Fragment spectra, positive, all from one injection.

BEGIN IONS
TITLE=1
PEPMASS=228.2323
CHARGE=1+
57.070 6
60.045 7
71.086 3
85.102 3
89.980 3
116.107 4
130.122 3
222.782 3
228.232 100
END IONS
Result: C14H30NO+; most likely C14H29NO as [M+H]+. No structure assigned. (p = 0.99). RT = 1.3 min.
Annotated peaks: 57.070 C4H9+ | 60.045 C2H6NO+ | 71.086 C5H11+ | 85.102 C6H13+ | 116.107 C6H14NO+ | 130.122 C7H16NO+ loss of C7H14 | 228.232 C14H30NO+ (precursor)
Structure candidates for C14H29NO [M+H]+, most likely first: N-dodecylacetamide, CCCCCCCCCCCCNC(C)=O (26%) | NN-Dimethyllauramide, CCCCCCCCCCCC(=O)N(C)C (7%) | Tetradecanamide, CCCCCCCCCCCCCC(N)=O (5%) | CC(=O)NCCCCCCCCCC(C)C (in silico) (4%) | none of these (58%)

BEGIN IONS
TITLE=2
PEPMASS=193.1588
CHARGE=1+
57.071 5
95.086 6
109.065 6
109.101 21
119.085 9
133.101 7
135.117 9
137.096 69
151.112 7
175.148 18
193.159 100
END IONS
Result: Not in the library, but it fragments like Cashmeran (CC1C(C)(C)C2=C(C(=O)CCC2)C1(C)C) offset by -14.0157 = -CH2. So [M+H]+ of C13H20O. Likely change: one CH2 fewer (demethylated form or lower homolog). The link is tentative. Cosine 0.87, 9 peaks. RT = 8.4 min.
Annotated peaks: 95.086 C7H11+ loss of C6H10O | 109.065 C7H9O+ loss of C6H12 | 109.101 C8H13+ loss of C5H8O | 119.085 C9H11+ loss of C4H10O | 133.101 C10H13+ loss of C3H8O | 135.117 C10H15+ loss of C3H6O | 137.096 C9H13O+ loss of C4H8 | 151.112 C10H15O+ loss of C3H6 | 175.148 C13H19+ loss of H2O | 193.159 C13H21O+ (precursor)

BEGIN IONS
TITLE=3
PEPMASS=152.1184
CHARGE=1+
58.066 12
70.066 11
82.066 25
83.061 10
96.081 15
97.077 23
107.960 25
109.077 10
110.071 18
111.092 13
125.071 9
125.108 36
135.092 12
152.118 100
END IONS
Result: Composition C8H14N3+; not identified further. (p = 0.99). RT = 0.3 min.
Annotated peaks: 58.066 C3H8N+ loss of C5H6N2 | 70.066 C4H8N+ loss of C4H6N2 | 82.066 C5H8N+ loss of C3H6N2 | 83.061 C4H7N2+ loss of C4H7N | 96.081 C6H10N+ loss of C2H4N2 | 97.077 C5H9N2+ loss of C3H5N | 109.077 C6H9N2+ loss of C2H5N | 110.071 C5H8N3+ loss of C3H6 | 111.092 C6H11N2+ loss of C2H3N | 125.108 C7H13N2+ loss of HCN | 135.092 C8H11N2+ loss of NH3 | 152.118 C8H14N3+ (precursor)

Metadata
Organism: Pleurocapsa sp. PCC 7327
Instrument: Q Exactive HF
Preparation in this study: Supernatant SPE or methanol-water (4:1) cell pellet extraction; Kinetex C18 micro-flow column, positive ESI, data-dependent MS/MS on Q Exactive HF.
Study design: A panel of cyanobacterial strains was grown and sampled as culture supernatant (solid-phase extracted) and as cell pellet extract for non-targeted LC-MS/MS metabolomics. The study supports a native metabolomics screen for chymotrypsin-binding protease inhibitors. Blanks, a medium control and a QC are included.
Extract: solid-phase extraction of supernatant
Material: culture supernatant (SPE)
Method: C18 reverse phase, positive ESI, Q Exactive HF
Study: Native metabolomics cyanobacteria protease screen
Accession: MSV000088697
